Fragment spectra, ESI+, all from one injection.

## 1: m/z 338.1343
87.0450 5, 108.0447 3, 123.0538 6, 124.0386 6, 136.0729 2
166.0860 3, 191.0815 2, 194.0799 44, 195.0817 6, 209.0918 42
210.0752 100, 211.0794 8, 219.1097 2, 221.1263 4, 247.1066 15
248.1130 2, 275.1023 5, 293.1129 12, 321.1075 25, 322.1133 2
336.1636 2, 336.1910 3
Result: The ion is C15H20N3O6+. Class: Carboxylic acids and derivatives. Confidence 0.97. Observed at 1.2 min.
Peak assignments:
- m/z 321.1075 C15H17N2O6+ (loss of NH3)
- m/z 293.1129 C14H17N2O5+ (loss of CH3NO)
- m/z 275.1023 C14H15N2O4+ (loss of CH5NO2)
- m/z 247.1066 C13H15N2O3+ (loss of C2H5NO3)
- m/z 221.1263 C12H17N2O2+
- m/z 210.0752 C10H12NO4+
- m/z 209.0918 C10H13N2O3+
- m/z 194.0799 C10H12NO3+
- m/z 124.0386 C6H6NO2+
- m/z 123.0538 C6H7N2O+
- m/z 87.0450 C4H7O2+

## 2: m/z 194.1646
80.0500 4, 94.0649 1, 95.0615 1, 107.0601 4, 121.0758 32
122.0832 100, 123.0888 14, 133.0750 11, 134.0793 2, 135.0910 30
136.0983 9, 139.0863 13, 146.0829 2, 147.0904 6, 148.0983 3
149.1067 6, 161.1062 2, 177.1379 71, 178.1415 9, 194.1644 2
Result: C11H20N3+; most likely C11H19N3 as [M+H]+. No structure assigned. Confidence 0.99. Observed at 1.3 min.
Peak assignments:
- m/z 194.1644 C11H20N3+ precursor
- m/z 177.1379 C11H17N2+ (loss of NH3)
- m/z 149.1067 C9H13N2+ (loss of C2H7N)
- m/z 135.0910 C8H11N2+ (loss of C3H9N)
- m/z 121.0758 C7H9N2+ (loss of C4H11N)
- m/z 107.0601 C6H7N2+ (loss of C5H13N)
- m/z 80.0500 C5H6N+

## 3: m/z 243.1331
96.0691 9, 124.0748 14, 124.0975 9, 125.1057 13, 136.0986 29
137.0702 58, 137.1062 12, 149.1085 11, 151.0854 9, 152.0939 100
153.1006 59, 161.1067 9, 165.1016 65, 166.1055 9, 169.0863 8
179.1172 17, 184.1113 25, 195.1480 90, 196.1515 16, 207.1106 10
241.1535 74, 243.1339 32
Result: C11H19N2O4+; most likely C11H18N2O4 as [M+H]+. No structure assigned. Class: Diazines. Confidence 0.96. Observed at 0.9 min.
Peak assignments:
- m/z 243.1339 C11H19N2O4+ precursor
- m/z 207.1106 C11H15N2O2+ (loss of 2 H2O)
- m/z 179.1172 C10H15N2O+ (loss of CH2O2 + H2O)
- m/z 169.0863 C9H13O3+ (loss of C2H6N2O)
- m/z 165.1016 C9H13N2O+ (loss of C2H6O3)
- m/z 161.1067 C10H13N2+ (loss of CH6O4)
- m/z 153.1006 C8H13N2O+ (loss of C3H6O3)
- m/z 151.0854 C8H11N2O+ (loss of C3H8O3)
- m/z 137.1062 C8H13N2+
- m/z 137.0702 C7H9N2O+
- m/z 125.1057 C7H13N2+
- m/z 124.0748 C7H10NO+

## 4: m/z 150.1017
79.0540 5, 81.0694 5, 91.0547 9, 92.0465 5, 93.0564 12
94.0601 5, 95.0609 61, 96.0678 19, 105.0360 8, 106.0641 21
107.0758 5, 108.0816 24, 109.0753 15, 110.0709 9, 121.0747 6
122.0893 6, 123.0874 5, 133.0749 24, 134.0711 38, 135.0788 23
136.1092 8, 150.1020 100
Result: The ion is C8H12N3+. Confidence 0.99. Observed at 1.1 min.
Peak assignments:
- m/z 150.1020 C8H12N3+ precursor
- m/z 134.0711 C7H8N3+ (loss of CH4)
- m/z 133.0749 C8H9N2+ (loss of NH3)
- m/z 121.0747 C7H9N2+ (loss of CH3N)
- m/z 110.0709 C5H8N3+ (loss of C3H4)
- m/z 109.0753 C6H9N2+ (loss of C2H3N)
- m/z 108.0816 C7H10N+ (loss of CH2N2)
- m/z 106.0641 C7H8N+ (loss of CH4N2)
- m/z 95.0609 C5H7N2+ (loss of C3H5N)
- m/z 91.0547 C7H7+ (loss of CH5N3)
- m/z 81.0694 C6H9+ (loss of C2H3N3)
- m/z 79.0540 C6H7+ (loss of C2H5N3)

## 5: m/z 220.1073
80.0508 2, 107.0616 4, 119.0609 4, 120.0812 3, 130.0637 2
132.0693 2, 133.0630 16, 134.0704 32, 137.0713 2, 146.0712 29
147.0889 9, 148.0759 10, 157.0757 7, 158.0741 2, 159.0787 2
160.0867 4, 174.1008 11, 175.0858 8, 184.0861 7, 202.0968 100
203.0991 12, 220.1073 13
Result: C11H14N3O2+; most likely C11H13N3O2 as [M+H]+. No structure assigned. Confidence 0.99. Observed at 1.3 min.
Peak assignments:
- m/z 220.1073 C11H14N3O2+ precursor
- m/z 202.0968 C11H12N3O+ (loss of H2O)
- m/z 184.0861 C11H10N3+ (loss of 2 H2O)
- m/z 175.0858 C10H11N2O+ (loss of CH3NO)
- m/z 174.1008 C10H12N3+ (loss of CH2O2)
- m/z 157.0757 C10H9N2+ (loss of CH5NO2)
- m/z 148.0759 C9H10NO+ (loss of C2H4N2O)
- m/z 146.0712 C8H8N3+ (loss of C3H6O2)
- m/z 134.0704 C7H8N3+ (loss of C4H6O2)

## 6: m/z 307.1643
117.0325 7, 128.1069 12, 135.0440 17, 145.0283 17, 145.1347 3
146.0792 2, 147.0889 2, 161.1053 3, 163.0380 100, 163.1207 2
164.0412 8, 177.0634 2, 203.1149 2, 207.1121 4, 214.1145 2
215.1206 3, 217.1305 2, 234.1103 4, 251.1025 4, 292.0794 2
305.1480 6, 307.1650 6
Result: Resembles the [M+H]+ spectrum of Caffeoyl putrescin (NCCCCNC(=O)C=Cc1ccc(O)c(O)c1, m/z 251.1390); the precursor differs by +C3H4O. So [M+H]+ of C16H22N2O4. The link is tentative. Observed at 0.9 min.
Peak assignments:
- m/z 307.1650 C16H23N2O4+ precursor
- m/z 251.1025 C12H15N2O4+ (loss of C4H8)
- m/z 234.1103 C13H16NO3+ (loss of C3H7NO)
- m/z 163.0380 C9H7O3+
- m/z 145.0283 C9H5O2+
- m/z 135.0440 C8H7O2+
- m/z 128.1069 C7H14NO+
- m/z 117.0325 C8H5O+

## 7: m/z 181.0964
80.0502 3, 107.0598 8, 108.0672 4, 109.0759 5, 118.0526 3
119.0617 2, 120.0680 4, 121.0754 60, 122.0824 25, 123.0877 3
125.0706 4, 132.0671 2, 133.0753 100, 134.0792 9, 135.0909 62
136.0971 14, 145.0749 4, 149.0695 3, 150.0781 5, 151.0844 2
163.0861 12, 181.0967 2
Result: The ion is C9H13N2O2+. Confidence 1.00. Observed at 0.9 min.
Peak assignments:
- m/z 181.0967 C9H13N2O2+ precursor
- m/z 163.0861 C9H11N2O+ (loss of H2O)
- m/z 145.0749 C9H9N2+ (loss of 2 H2O)
- m/z 135.0909 C8H11N2+ (loss of CH2O2)
- m/z 133.0753 C8H9N2+ (loss of CH4O2)
- m/z 125.0706 C6H9N2O+ (loss of C3H4O)
- m/z 121.0754 C7H9N2+ (loss of C2H4O2)
- m/z 109.0759 C6H9N2+ (loss of C3H4O2)
- m/z 107.0598 C6H7N2+ (loss of C3H6O2)

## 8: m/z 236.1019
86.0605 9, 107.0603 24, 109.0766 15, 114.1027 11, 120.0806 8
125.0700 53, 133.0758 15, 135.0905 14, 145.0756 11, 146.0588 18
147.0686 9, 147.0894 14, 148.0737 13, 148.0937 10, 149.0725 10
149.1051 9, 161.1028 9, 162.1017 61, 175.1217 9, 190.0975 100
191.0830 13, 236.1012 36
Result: Tentative composition C11H14N3O3+. Confidence 0.62. Observed at 0.9 min.
Peak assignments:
- m/z 236.1012 C11H14N3O3+ precursor
- m/z 190.0975 C10H12N3O+ (loss of CH2O2)
- m/z 162.1017 C9H12N3+ (loss of C2H2O3)
- m/z 148.0737 C9H10NO+ (loss of C2H4N2O2)
- m/z 146.0588 C9H8NO+ (loss of C2H6N2O2)
- m/z 145.0756 C9H9N2+ (loss of C2H5NO3)
- m/z 135.0905 C8H11N2+
- m/z 133.0758 C8H9N2+
- m/z 125.0700 C6H9N2O+
- m/z 120.0806 C8H10N+
- m/z 109.0766 C6H9N2+
- m/z 107.0603 C6H7N2+
- m/z 86.0605 C4H8NO+

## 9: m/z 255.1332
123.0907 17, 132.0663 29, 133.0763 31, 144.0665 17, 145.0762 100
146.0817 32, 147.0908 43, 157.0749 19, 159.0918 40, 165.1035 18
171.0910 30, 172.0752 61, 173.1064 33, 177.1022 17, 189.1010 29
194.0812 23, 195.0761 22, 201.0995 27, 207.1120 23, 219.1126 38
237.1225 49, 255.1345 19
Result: C12H19N2O4+; most likely C12H18N2O4 as [M+H]+. No structure assigned. Confidence 0.87. Observed at 0.9 min.
Peak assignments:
- m/z 255.1345 C12H19N2O4+ precursor
- m/z 237.1225 C12H17N2O3+ (loss of H2O)
- m/z 219.1126 C12H15N2O2+ (loss of 2 H2O)
- m/z 207.1120 C11H15N2O2+ (loss of CH4O2)
- m/z 195.0761 C9H11N2O3+ (loss of C3H8O)
- m/z 194.0812 C10H12NO3+ (loss of C2H7NO)
- m/z 189.1010 C11H13N2O+ (loss of CH6O3)
- m/z 177.1022 C10H13N2O+ (loss of C2H6O3)
- m/z 173.1064 C11H13N2+ (loss of CH6O4)
- m/z 172.0752 C11H10NO+ (loss of CH9NO3)
- m/z 171.0910 C11H11N2+ (loss of CH8O4)
- m/z 159.0918 C10H11N2+ (loss of C2H8O4)
- m/z 157.0749 C10H9N2+ (loss of C2H10O4)
- m/z 147.0908 C9H11N2+
- m/z 145.0762 C9H9N2+
- m/z 133.0763 C8H9N2+
- m/z 132.0663 C5H10NO3+
- m/z 123.0907 C7H11N2+

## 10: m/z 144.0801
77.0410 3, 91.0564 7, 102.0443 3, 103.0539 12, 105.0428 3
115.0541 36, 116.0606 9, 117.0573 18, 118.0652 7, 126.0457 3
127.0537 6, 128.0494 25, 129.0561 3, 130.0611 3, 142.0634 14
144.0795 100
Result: The ion is C10H10N+. Class: Indoles and derivatives. Confidence 1.00. Observed at 1.4 min.
Peak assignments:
- m/z 144.0795 C10H10N+ precursor
- m/z 128.0494 C9H6N+ (loss of CH4)
- m/z 127.0537 C10H7+ (loss of NH3)
- m/z 118.0652 C8H8N+ (loss of C2H2)
- m/z 115.0541 C9H7+ (loss of CH3N)
- m/z 103.0539 C8H7+ (loss of C2H3N)

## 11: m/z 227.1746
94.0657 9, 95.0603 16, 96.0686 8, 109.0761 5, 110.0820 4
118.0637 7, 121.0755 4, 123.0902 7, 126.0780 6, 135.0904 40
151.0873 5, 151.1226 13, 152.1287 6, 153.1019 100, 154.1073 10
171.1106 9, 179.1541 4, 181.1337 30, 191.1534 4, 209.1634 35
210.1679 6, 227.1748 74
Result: The ion is C12H23N2O2+. Class: Azoles. Confidence 0.99. Observed at 1.0 min.
Peak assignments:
- m/z 227.1748 C12H23N2O2+ precursor
- m/z 209.1634 C12H21N2O+ (loss of H2O)
- m/z 191.1534 C12H19N2+ (loss of 2 H2O)
- m/z 181.1337 C10H17N2O+ (loss of C2H6O)
- m/z 179.1541 C11H19N2+ (loss of CH4O2)
- m/z 171.1106 C8H15N2O2+ (loss of C4H8)
- m/z 153.1019 C8H13N2O+ (loss of C4H10O)
- m/z 151.1226 C9H15N2+ (loss of C3H8O2)
- m/z 123.0902 C7H11N2+
- m/z 121.0755 C7H9N2+
- m/z 118.0637 C8H8N+
- m/z 109.0761 C6H9N2+
- m/z 95.0603 C5H7N2+
- m/z 94.0657 C6H8N+

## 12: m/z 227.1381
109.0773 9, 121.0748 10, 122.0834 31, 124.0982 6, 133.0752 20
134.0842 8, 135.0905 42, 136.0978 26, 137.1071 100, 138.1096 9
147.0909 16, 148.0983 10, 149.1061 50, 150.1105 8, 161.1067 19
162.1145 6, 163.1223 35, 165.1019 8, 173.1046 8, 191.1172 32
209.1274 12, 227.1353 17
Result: C11H19N2O3+; most likely C11H18N2O3 as [M+H]+. No structure assigned. Class: Diazines. Confidence 0.99. Observed at 1.2 min.
Peak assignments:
- m/z 209.1274 C11H17N2O2+ (loss of H2O)
- m/z 191.1172 C11H15N2O+ (loss of 2 H2O)
- m/z 165.1019 C9H13N2O+ (loss of C2H6O2)
- m/z 163.1223 C10H15N2+ (loss of CH2O2 + H2O)
- m/z 161.1067 C10H13N2+ (loss of CH6O3)
- m/z 149.1061 C9H13N2+ (loss of C2H6O3)
- m/z 147.0909 C9H11N2+ (loss of C2H8O3)
- m/z 137.1071 C8H13N2+ (loss of C3H6O3)
- m/z 135.0905 C8H11N2+ (loss of C3H8O3)
- m/z 133.0752 C8H9N2+ (loss of C3H10O3)
- m/z 121.0748 C7H9N2+

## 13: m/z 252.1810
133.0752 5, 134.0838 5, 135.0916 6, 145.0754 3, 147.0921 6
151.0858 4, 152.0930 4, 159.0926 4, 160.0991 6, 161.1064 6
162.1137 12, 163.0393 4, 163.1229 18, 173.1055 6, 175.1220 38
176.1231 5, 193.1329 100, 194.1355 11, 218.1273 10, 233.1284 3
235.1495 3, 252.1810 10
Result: C12H22N5O+; most likely C12H21N5O as [M+H]+. No structure assigned. Confidence 0.92. Observed at 1.1 min.
Peak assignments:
- m/z 252.1810 C12H22N5O+ precursor
- m/z 193.1329 C11H17N2O+ (loss of CH5N3)
- m/z 175.1220 C11H15N2+ (loss of CH7N3O)
- m/z 173.1055 C11H13N2+ (loss of CH9N3O)
- m/z 163.1229 C10H15N2+ (loss of C2H7N3O)
- m/z 161.1064 C10H13N2+ (loss of C2H9N3O)
- m/z 151.0858 C8H11N2O+
- m/z 147.0921 C9H11N2+
- m/z 135.0916 C8H11N2+
- m/z 133.0752 C8H9N2+

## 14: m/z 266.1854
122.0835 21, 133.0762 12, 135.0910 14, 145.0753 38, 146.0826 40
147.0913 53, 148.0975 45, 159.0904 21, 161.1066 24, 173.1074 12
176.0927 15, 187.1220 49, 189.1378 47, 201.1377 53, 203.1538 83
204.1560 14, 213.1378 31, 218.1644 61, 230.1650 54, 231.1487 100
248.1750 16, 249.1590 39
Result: Tentative composition C14H24N3O2+. Confidence 0.56. Observed at 1.4 min.
Peak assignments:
- m/z 249.1590 C14H21N2O2+ (loss of NH3)
- m/z 248.1750 C14H22N3O+ (loss of H2O)
- m/z 231.1487 C14H19N2O+ (loss of H2O + NH3)
- m/z 230.1650 C14H20N3+ (loss of 2 H2O)
- m/z 218.1644 C13H20N3+ (loss of CH4O2)
- m/z 213.1378 C14H17N2+ (loss of 2 H2O + NH3)
- m/z 203.1538 C13H19N2+ (loss of CH5NO2)
- m/z 201.1377 C13H17N2+ (loss of CH7NO2)
- m/z 189.1378 C12H17N2+ (loss of C2H7NO2)
- m/z 187.1220 C12H15N2+ (loss of C2H9NO2)
- m/z 173.1074 C11H13N2+ (loss of C3H11NO2)
- m/z 161.1066 C10H13N2+
- m/z 147.0913 C9H11N2+
- m/z 145.0753 C9H9N2+
- m/z 135.0910 C8H11N2+
- m/z 133.0762 C8H9N2+

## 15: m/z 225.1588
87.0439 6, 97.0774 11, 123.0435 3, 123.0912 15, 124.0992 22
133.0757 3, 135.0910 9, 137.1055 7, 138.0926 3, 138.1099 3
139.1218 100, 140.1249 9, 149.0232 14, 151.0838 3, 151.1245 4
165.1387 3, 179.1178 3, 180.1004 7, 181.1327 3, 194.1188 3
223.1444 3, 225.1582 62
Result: C12H21N2O2+; most likely C12H20N2O2 as [M+H]+. No structure assigned. Confidence 0.95. Observed at 1.5 min.
Peak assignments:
- m/z 225.1582 C12H21N2O2+ precursor
- m/z 180.1004 C10H14NO2+ (loss of C2H7N)
- m/z 139.1218 C8H15N2+ (loss of C4H6O2)
- m/z 137.1055 C8H13N2+ (loss of C4H8O2)
- m/z 135.0910 C8H11N2+ (loss of C4H10O2)
- m/z 123.0912 C7H11N2+
- m/z 87.0439 C4H7O2+

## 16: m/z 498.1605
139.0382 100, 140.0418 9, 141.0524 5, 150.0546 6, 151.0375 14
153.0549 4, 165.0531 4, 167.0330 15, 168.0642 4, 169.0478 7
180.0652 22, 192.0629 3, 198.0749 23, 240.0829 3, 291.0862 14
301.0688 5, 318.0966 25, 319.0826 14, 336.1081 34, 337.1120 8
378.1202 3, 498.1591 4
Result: C22H28NO12+; most likely C22H27NO12 as [M+H]+. No structure assigned. Class: Flavonoids. Confidence 0.92. Observed at 1.1 min.
Peak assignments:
- m/z 498.1591 C22H28NO12+ precursor
- m/z 336.1081 C16H18NO7+
- m/z 318.0966 C16H16NO6+
- m/z 301.0688 C16H13O6+
- m/z 291.0862 C15H15O6+
- m/z 198.0749 C9H12NO4+
- m/z 180.0652 C9H10NO3+
- m/z 169.0478 C8H9O4+
- m/z 168.0642 C8H10NO3+
- m/z 167.0330 C8H7O4+
- m/z 153.0549 C8H9O3+
- m/z 151.0375 C8H7O3+
- m/z 150.0546 C8H8NO2+
- m/z 139.0382 C7H7O3+

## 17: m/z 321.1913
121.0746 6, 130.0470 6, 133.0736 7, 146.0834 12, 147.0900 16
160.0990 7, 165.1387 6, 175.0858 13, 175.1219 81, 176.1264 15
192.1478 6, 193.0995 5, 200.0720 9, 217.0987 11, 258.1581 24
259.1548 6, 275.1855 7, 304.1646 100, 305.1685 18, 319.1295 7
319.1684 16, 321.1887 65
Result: Level 4: C16H24N4O3 | [M+H]+. Observed at 1.3 min.
Peak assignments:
- m/z 321.1887 C16H25N4O3+ precursor
- m/z 304.1646 C16H22N3O3+ (loss of NH3)
- m/z 275.1855 C15H23N4O+ (loss of CH2O2)
- m/z 259.1548 C14H19N4O+ (loss of C2H6O2)
- m/z 258.1581 C15H20N3O+ (loss of CH5NO2)
- m/z 192.1478 C11H18N3+
- m/z 175.1219 C11H15N2+
- m/z 175.0858 C10H11N2O+
- m/z 165.1387 C10H17N2+
- m/z 147.0900 C9H11N2+
- m/z 121.0746 C7H9N2+

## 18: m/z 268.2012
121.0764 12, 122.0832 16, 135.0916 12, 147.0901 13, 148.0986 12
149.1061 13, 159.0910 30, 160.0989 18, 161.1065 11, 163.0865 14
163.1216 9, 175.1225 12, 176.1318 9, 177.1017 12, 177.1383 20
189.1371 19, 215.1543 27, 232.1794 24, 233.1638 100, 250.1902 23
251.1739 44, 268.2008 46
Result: C14H26N3O2+; most likely C14H25N3O2 as [M+H]+. No structure assigned. Confidence 0.86. Observed at 1.1 min.
Peak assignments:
- m/z 268.2008 C14H26N3O2+ precursor
- m/z 251.1739 C14H23N2O2+ (loss of NH3)
- m/z 250.1902 C14H24N3O+ (loss of H2O)
- m/z 233.1638 C14H21N2O+ (loss of H2O + NH3)
- m/z 232.1794 C14H22N3+ (loss of 2 H2O)
- m/z 215.1543 C14H19N2+ (loss of 2 H2O + NH3)
- m/z 189.1371 C12H17N2+ (loss of C2H9NO2)
- m/z 177.1383 C11H17N2+ (loss of C3H9NO2)
- m/z 175.1225 C11H15N2+ (loss of C3H11NO2)
- m/z 163.1216 C10H15N2+
- m/z 149.1061 C9H13N2+
- m/z 147.0901 C9H11N2+
- m/z 135.0916 C8H11N2+
- m/z 121.0764 C7H9N2+

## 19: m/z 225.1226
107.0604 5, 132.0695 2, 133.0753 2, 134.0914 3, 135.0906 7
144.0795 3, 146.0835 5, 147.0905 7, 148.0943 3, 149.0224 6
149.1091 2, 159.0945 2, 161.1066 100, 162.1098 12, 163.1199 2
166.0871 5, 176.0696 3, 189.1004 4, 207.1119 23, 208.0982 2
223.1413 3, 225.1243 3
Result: C11H17N2O3+; most likely C11H16N2O3 as [M+H]+. No structure assigned. Confidence 0.95. Observed at 0.9 min.
Peak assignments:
- m/z 225.1243 C11H17N2O3+ precursor
- m/z 207.1119 C11H15N2O2+ (loss of H2O)
- m/z 161.1066 C10H13N2+ (loss of CH2O2 + H2O)
- m/z 147.0905 C9H11N2+ (loss of C2H6O3)
- m/z 135.0906 C8H11N2+ (loss of C3H6O3)
- m/z 107.0604 C6H7N2+

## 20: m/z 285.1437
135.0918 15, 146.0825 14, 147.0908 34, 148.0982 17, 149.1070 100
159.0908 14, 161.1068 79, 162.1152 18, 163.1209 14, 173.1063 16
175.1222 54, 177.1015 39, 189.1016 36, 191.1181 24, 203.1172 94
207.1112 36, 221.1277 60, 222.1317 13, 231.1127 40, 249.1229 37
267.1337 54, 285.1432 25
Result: C13H21N2O5+; most likely C13H20N2O5 as [M+H]+. No structure assigned. Confidence 0.93. Observed at 1.3 min.
Peak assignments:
- m/z 285.1432 C13H21N2O5+ precursor
- m/z 267.1337 C13H19N2O4+ (loss of H2O)
- m/z 249.1229 C13H17N2O3+ (loss of 2 H2O)
- m/z 231.1127 C13H15N2O2+ (loss of 3 H2O)
- m/z 221.1277 C12H17N2O2+ (loss of CH2O2 + H2O)
- m/z 207.1112 C11H15N2O2+ (loss of C2H6O3)
- m/z 203.1172 C12H15N2O+ (loss of CH6O4)
- m/z 191.1181 C11H15N2O+ (loss of C2H6O4)
- m/z 189.1016 C11H13N2O+ (loss of C2H8O4)
- m/z 177.1015 C10H13N2O+
- m/z 175.1222 C11H15N2+
- m/z 173.1063 C11H13N2+
- m/z 163.1209 C10H15N2+
- m/z 161.1068 C10H13N2+
- m/z 159.0908 C10H11N2+
- m/z 149.1070 C9H13N2+
- m/z 147.0908 C9H11N2+
- m/z 135.0918 C8H11N2+

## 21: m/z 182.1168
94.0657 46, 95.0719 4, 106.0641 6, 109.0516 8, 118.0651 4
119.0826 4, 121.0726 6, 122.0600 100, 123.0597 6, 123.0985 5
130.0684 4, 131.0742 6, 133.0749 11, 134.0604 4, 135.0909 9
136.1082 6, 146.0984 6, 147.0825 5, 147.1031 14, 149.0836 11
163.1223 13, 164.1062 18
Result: C10H16NO2+; most likely C10H15NO2 as [M+H]+. No structure assigned. Confidence 0.95. Observed at 1.1 min.
Peak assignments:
- m/z 164.1062 C10H14NO+ (loss of H2O)
- m/z 122.0600 C7H8NO+ (loss of C3H8O)
- m/z 106.0641 C7H8N+ (loss of C3H8O2)
- m/z 94.0657 C6H8N+ (loss of C4H8O2)

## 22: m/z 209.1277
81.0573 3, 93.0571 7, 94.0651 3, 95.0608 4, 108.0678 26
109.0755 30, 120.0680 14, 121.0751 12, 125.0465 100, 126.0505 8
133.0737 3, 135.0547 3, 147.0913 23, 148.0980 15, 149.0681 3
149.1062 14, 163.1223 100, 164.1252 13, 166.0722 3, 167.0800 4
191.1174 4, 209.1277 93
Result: The ion is C11H17N2O2+. Class: Carboxylic acids and derivatives. Confidence 0.99. Observed at 1.7 min.
Peak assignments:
- m/z 209.1277 C11H17N2O2+ precursor
- m/z 163.1223 C10H15N2+ (loss of CH2O2)
- m/z 149.1062 C9H13N2+ (loss of C2H4O2)
- m/z 147.0913 C9H11N2+ (loss of C2H6O2)
- m/z 121.0751 C7H9N2+ (loss of C4H8O2)
- m/z 109.0755 C6H9N2+

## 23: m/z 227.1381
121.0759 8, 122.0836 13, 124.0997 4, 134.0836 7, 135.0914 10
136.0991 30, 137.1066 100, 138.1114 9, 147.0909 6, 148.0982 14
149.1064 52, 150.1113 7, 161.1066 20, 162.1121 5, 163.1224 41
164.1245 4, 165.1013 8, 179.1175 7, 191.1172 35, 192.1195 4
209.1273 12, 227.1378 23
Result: C11H19N2O3+; most likely C11H18N2O3 as [M+H]+. No structure assigned. Class: Diazines. Confidence 1.00. Observed at 1.7 min.
Peak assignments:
- m/z 227.1378 C11H19N2O3+ precursor
- m/z 209.1273 C11H17N2O2+ (loss of H2O)
- m/z 191.1172 C11H15N2O+ (loss of 2 H2O)
- m/z 179.1175 C10H15N2O+ (loss of CH4O2)
- m/z 165.1013 C9H13N2O+ (loss of C2H6O2)
- m/z 163.1224 C10H15N2+ (loss of CH2O2 + H2O)
- m/z 161.1066 C10H13N2+ (loss of CH6O3)
- m/z 149.1064 C9H13N2+ (loss of C2H6O3)
- m/z 147.0909 C9H11N2+ (loss of C2H8O3)
- m/z 137.1066 C8H13N2+ (loss of C3H6O3)
- m/z 135.0914 C8H11N2+ (loss of C3H8O3)
- m/z 121.0759 C7H9N2+

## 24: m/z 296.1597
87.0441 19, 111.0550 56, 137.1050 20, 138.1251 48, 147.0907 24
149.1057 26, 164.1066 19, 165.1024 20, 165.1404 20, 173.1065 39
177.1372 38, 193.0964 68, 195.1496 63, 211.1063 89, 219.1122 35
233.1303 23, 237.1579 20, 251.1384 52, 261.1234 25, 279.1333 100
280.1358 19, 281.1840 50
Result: C14H22N3O4+; most likely C14H21N3O4 as [M+H]+. No structure assigned. Confidence 0.81. Observed at 1.1 min.
Peak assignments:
- m/z 279.1333 C14H19N2O4+ (loss of NH3)
- m/z 261.1234 C14H17N2O3+ (loss of H2O + NH3)
- m/z 251.1384 C13H19N2O3+ (loss of CH3NO)
- m/z 237.1579 C13H21N2O2+ (loss of CHNO2)
- m/z 219.1122 C12H15N2O2+ (loss of C2H7NO2)
- m/z 211.1063 C10H15N2O3+ (loss of C4H7NO)
- m/z 195.1496 C11H19N2O+
- m/z 193.0964 C10H13N2O2+
- m/z 177.1372 C11H17N2+
- m/z 173.1065 C11H13N2+
- m/z 165.1024 C9H13N2O+
- m/z 164.1066 C10H14NO+
- m/z 149.1057 C9H13N2+
- m/z 147.0907 C9H11N2+
- m/z 111.0550 C5H7N2O+
- m/z 87.0441 C4H7O2+

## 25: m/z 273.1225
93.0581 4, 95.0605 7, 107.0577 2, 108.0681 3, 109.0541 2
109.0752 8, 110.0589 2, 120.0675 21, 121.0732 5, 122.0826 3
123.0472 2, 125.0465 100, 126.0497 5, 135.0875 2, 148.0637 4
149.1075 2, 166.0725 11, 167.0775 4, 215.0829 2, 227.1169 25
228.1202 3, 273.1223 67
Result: C15H17N2O3+; most likely C15H16N2O3 as [M+H]+. No structure assigned. Confidence 0.95. Observed at 1.5 min.
Peak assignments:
- m/z 273.1223 C15H17N2O3+ precursor
- m/z 227.1169 C14H15N2O+ (loss of CH2O2)
- m/z 109.0752 C6H9N2+
- m/z 95.0605 C5H7N2+

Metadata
Organism or sample type: Solanum tuberosum
MS platform: maXis
Preparation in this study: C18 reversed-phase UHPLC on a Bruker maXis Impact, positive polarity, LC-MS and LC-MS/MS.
Study design: Metabolite profiling of potato samples, probably covering several varieties or preparations with three replicates each. The runs include blanks and standard mixes.
Method: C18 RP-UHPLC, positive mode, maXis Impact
Dataset: Food potato 2018
MassIVE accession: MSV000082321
